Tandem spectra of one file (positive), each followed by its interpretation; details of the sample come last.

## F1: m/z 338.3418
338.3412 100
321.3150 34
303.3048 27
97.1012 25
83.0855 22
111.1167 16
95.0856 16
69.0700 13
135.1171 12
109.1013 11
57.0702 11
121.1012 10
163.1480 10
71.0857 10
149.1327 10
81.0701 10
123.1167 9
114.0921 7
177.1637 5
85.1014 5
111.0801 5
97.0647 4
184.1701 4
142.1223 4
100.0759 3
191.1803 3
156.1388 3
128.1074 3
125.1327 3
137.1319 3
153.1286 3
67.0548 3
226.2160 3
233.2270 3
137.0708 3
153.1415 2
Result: Lipid FA 22:1 amide (C22H43NO, [M+H]+), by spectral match. (fatty acid amide).
Annotated peaks: 57.0702 C4H9+; 67.0548 C5H7+; 69.0700 C5H9+; 71.0857 C5H11+; 81.0701 C6H9+; 83.0855 C6H11+; 85.1014 C6H13+; 95.0856 C7H11+; 97.0647 C6H9O+; 97.1012 C7H13+; 100.0759 C5H10NO+; 109.1013 C8H13+; 111.0801 C7H11O+; 111.1167 C8H15+; 114.0921 C6H12NO+; 121.1012 C9H13+; 123.1167 C9H15+; 125.1327 C9H17+; 128.1074 C7H14NO+; 135.1171 C10H15+; 137.1319 C10H17+; 142.1223 C8H16NO+; 149.1327 C11H17+; 156.1388 C9H18NO+; 163.1480 C12H19+; 177.1637 C13H21+; 184.1701 C11H22NO+; 226.2160 C14H28NO+; 303.3048 C22H39+ loss of H2O + NH3; 321.3150 C22H41O+ loss of NH3; 338.3412 precursor

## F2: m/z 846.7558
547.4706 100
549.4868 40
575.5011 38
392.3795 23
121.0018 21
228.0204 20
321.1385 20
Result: triacylglycerol; TG 50:3; C53H96O6; [M+NH4]+.
Annotated peaks: 549.4868 C35H65O4+

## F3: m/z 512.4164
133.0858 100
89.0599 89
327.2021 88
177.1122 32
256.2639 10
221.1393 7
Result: Likely formula C26H54O8 ([M+NH4]+, ion C26H58NO8+). Class: Organooxygen compounds.
Structure candidates for C26H54O8 [M+NH4]+, most likely first: Dodecylheptaglycol, CCCCCCCCCCCCOCCOCCOCCOCCOCCOCCOCCO 30%; CCCCCCCCCCC(C)OCCOCCOCCOCCOCCOCCOCCO (in silico) 5%; not listed 65%
Annotated peaks: 89.0599 C4H9O2+; 133.0858 C6H13O3+; 177.1122 C8H17O4+; 221.1393 C10H21O5+; 256.2639 C16H34NO+; 327.2021 C14H31O8+

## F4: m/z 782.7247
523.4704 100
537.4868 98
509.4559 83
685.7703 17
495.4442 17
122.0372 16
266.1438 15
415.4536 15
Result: triacylglycerol; TG 45:0; C48H92O6; [M+NH4]+.
Annotated peaks: 122.0372 C7H6O2+•; 509.4559 C32H61O4+; 537.4868 C34H65O4+

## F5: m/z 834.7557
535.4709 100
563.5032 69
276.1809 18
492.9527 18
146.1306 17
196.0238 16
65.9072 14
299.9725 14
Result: Likely formula C52H96O6 ([M+NH4]+, ion C52H100NO6+). Class: Glycerolipids.
Annotated peaks: 276.1809 C13H26NO5+; 535.4709 C34H63O4+; 563.5032 C36H67O4+

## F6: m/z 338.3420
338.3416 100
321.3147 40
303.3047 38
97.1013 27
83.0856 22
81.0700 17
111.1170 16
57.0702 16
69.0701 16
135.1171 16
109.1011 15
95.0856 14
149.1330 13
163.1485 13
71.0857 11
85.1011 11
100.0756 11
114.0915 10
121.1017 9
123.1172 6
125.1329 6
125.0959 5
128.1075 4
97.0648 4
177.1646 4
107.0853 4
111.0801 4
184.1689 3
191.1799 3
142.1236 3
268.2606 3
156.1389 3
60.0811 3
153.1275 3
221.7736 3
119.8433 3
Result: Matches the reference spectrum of FA 22:1 amide: C22H43NO, ion [M+H]+. (fatty acid amide).
Annotated peaks: 57.0702 C4H9+; 69.0701 C5H9+; 71.0857 C5H11+; 81.0700 C6H9+; 83.0856 C6H11+; 85.1011 C6H13+; 95.0856 C7H11+; 97.0648 C6H9O+; 97.1013 C7H13+; 100.0756 C5H10NO+; 107.0853 C8H11+; 109.1011 C8H13+; 111.0801 C7H11O+; 111.1170 C8H15+; 114.0915 C6H12NO+; 121.1017 C9H13+; 123.1172 C9H15+; 125.0959 C8H13O+; 125.1329 C9H17+; 128.1075 C7H14NO+; 135.1171 C10H15+; 142.1236 C8H16NO+; 149.1330 C11H17+; 153.1275 C10H17O+; 156.1389 C9H18NO+; 163.1485 C12H19+; 177.1646 C13H21+; 303.3047 C22H39+ loss of H2O + NH3; 321.3147 C22H41O+ loss of NH3; 338.3416 precursor

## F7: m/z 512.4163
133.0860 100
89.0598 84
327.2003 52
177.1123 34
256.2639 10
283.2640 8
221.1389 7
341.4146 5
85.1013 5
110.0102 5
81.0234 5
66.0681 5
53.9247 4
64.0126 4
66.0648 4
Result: Likely formula C26H54O8 ([M+NH4]+, ion C26H58NO8+). Class: Organooxygen compounds.
Structure candidates for C26H54O8 [M+NH4]+, most likely first: Dodecylheptaglycol, CCCCCCCCCCCCOCCOCCOCCOCCOCCOCCOCCO 30%; CCCCCCCCCCC(C)OCCOCCOCCOCCOCCOCCOCCO (in silico) 5%; not listed 65%
Annotated peaks: 85.1013 C6H13+; 89.0598 C4H9O2+; 133.0860 C6H13O3+; 177.1123 C8H17O4+; 221.1389 C10H21O5+; 256.2639 C16H34NO+

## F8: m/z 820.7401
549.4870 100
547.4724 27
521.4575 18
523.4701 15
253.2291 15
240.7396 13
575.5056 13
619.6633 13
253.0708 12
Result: Lipid: TG 48:2 (C51H94O6, [M+NH4]+).
Annotated peaks: 521.4575 C33H61O4+; 547.4724 C35H63O4+; 549.4870 C35H65O4+; 575.5056 C37H67O4+

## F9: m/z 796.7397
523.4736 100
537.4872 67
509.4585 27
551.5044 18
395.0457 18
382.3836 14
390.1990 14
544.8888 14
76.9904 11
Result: Level 3: TG 46:0 | C49H94O6 | [M+NH4]+. Only the total of carbons and double bonds is known.
Annotated peaks: 509.4585 C32H61O4+; 523.4736 C33H63O4+; 537.4872 C34H65O4+; 551.5044 C35H67O4+

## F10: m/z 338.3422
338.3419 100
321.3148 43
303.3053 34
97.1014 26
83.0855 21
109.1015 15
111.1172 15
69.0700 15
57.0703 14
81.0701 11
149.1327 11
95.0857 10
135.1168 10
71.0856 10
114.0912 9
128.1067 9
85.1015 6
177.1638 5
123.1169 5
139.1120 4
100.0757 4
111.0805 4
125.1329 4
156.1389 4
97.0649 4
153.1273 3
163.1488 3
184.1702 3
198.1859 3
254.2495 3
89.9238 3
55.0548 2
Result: C22H43NO, seen as [M+H]+: FA 22:1 amide. Double-bond position and branching are not determined. Belongs to fatty acid amide.
Annotated peaks: 55.0548 C4H7+; 57.0703 C4H9+; 69.0700 C5H9+; 71.0856 C5H11+; 81.0701 C6H9+; 83.0855 C6H11+; 85.1015 C6H13+; 95.0857 C7H11+; 97.0649 C6H9O+; 97.1014 C7H13+; 100.0757 C5H10NO+; 109.1015 C8H13+; 111.0805 C7H11O+; 111.1172 C8H15+; 114.0912 C6H12NO+; 123.1169 C9H15+; 125.1329 C9H17+; 128.1067 C7H14NO+; 135.1168 C10H15+; 139.1120 C9H15O+; 149.1327 C11H17+; 156.1389 C9H18NO+; 163.1488 C12H19+; 177.1638 C13H21+; 184.1702 C11H22NO+; 198.1859 C12H24NO+; 303.3053 C22H39+ loss of H2O + NH3; 321.3148 C22H41O+ loss of NH3; 338.3419 precursor

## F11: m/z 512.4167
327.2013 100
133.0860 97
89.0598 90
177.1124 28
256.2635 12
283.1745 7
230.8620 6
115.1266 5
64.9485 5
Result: Likely formula C26H54O8 ([M+NH4]+, ion C26H58NO8+). Class: Organooxygen compounds.
Structure candidates for C26H54O8 [M+NH4]+, most likely first: Dodecylheptaglycol, CCCCCCCCCCCCOCCOCCOCCOCCOCCOCCOCCO 30%; CCCCCCCCCCC(C)OCCOCCOCCOCCOCCOCCOCCO (in silico) 5%; not listed 65%
Annotated peaks: 89.0598 C4H9O2+; 133.0860 C6H13O3+; 177.1124 C8H17O4+; 256.2635 C16H34NO+; 283.1745 C12H27O7+; 327.2013 C14H31O8+

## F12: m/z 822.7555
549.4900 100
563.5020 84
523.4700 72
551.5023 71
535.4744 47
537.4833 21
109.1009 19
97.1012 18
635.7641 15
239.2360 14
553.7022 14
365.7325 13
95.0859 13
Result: [M+NH4]+ of TG 48:1, C51H96O6 (rule-based lipid annotation). Sum composition; the individual chains are not resolved.
Annotated peaks: 95.0859 C7H11+; 97.1012 C7H13+; 109.1009 C8H13+; 535.4744 C34H63O4+; 549.4900 C35H65O4+; 551.5023 C35H67O4+; 563.5020 C36H67O4+

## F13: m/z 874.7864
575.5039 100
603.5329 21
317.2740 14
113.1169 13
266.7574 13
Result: Lipid: TG 52:3 (C55H100O6, [M+NH4]+). Sum composition; the individual chains are not resolved.
Annotated peaks: 575.5039 C37H67O4+

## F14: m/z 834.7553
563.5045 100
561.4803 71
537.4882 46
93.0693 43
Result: Likely formula C52H96O6 ([M+NH4]+, ion C52H100NO6+). Class: Glycerolipids.
Annotated peaks: 93.0693 C7H9+; 537.4882 C34H65O4+; 563.5045 C36H67O4+

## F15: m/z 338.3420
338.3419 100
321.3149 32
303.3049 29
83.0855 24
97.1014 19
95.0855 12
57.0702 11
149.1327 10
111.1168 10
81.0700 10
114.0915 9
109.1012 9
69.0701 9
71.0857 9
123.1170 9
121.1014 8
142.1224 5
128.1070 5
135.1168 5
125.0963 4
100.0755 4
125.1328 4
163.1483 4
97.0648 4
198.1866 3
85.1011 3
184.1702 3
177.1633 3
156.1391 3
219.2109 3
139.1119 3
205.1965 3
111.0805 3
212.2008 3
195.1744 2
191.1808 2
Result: [M+H]+ of FA 22:1 amide, C22H43NO; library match, given at the level the spectrum supports. Belongs to fatty acid amide.
Annotated peaks: 57.0702 C4H9+; 69.0701 C5H9+; 71.0857 C5H11+; 81.0700 C6H9+; 83.0855 C6H11+; 85.1011 C6H13+; 95.0855 C7H11+; 97.0648 C6H9O+; 97.1014 C7H13+; 100.0755 C5H10NO+; 109.1012 C8H13+; 111.0805 C7H11O+; 111.1168 C8H15+; 114.0915 C6H12NO+; 121.1014 C9H13+; 123.1170 C9H15+; 125.0963 C8H13O+; 125.1328 C9H17+; 128.1070 C7H14NO+; 135.1168 C10H15+; 139.1119 C9H15O+; 142.1224 C8H16NO+; 149.1327 C11H17+; 156.1391 C9H18NO+; 163.1483 C12H19+; 177.1633 C13H21+; 184.1702 C11H22NO+; 212.2008 C13H26NO+; 303.3049 C22H39+ loss of H2O + NH3; 321.3149 C22H41O+ loss of NH3; 338.3419 precursor

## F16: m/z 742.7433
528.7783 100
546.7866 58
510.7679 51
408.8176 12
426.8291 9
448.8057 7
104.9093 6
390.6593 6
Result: Not annotated.

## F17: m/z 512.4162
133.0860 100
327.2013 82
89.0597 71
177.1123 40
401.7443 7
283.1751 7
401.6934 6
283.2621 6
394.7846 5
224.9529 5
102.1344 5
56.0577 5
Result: Likely formula C26H54O8 ([M+NH4]+, ion C26H58NO8+). Class: Organooxygen compounds.
Structure candidates for C26H54O8 [M+NH4]+, most likely first: Dodecylheptaglycol, CCCCCCCCCCCCOCCOCCOCCOCCOCCOCCOCCO 30%; CCCCCCCCCCC(C)OCCOCCOCCOCCOCCOCCOCCO (in silico) 5%; not listed 65%
Annotated peaks: 89.0597 C4H9O2+; 133.0860 C6H13O3+; 177.1123 C8H17O4+; 283.1751 C12H27O7+; 327.2013 C14H31O8+

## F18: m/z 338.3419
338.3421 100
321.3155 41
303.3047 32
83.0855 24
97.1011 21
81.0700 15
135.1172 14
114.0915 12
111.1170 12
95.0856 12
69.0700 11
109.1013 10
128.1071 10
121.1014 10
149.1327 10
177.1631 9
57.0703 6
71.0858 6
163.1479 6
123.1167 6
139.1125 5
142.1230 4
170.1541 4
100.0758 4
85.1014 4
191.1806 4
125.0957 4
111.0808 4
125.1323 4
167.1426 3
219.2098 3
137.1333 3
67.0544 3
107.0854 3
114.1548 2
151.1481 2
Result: Lipid FA 22:1 amide (C22H43NO, [M+H]+), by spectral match. (fatty acid amide).
Annotated peaks: 57.0703 C4H9+; 67.0544 C5H7+; 69.0700 C5H9+; 71.0858 C5H11+; 81.0700 C6H9+; 83.0855 C6H11+; 85.1014 C6H13+; 95.0856 C7H11+; 97.1011 C7H13+; 100.0758 C5H10NO+; 107.0854 C8H11+; 109.1013 C8H13+; 111.0808 C7H11O+; 111.1170 C8H15+; 114.0915 C6H12NO+; 121.1014 C9H13+; 123.1167 C9H15+; 125.0957 C8H13O+; 125.1323 C9H17+; 128.1071 C7H14NO+; 135.1172 C10H15+; 137.1333 C10H17+; 139.1125 C9H15O+; 142.1230 C8H16NO+; 149.1327 C11H17+; 151.1481 C11H19+; 163.1479 C12H19+; 167.1426 C11H19O+; 170.1541 C10H20NO+; 177.1631 C13H21+; 303.3047 C22H39+ loss of H2O + NH3; 321.3155 C22H41O+ loss of NH3; 338.3421 precursor

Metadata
Sample origin: Homo sapiens
MS platform: Thermo Q Exactive Orbitrap
Study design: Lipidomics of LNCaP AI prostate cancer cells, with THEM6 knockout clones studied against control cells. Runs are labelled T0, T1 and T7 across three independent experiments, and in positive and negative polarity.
Sample metadata: material: LNCaP AI cells; method: positive polarity, reversed-phase C18; extract: butanol-methanol (1:1); chromatography: Reversed phase; Acquity CSH C18 (100 x 2.1mm, 1.7um)
Study: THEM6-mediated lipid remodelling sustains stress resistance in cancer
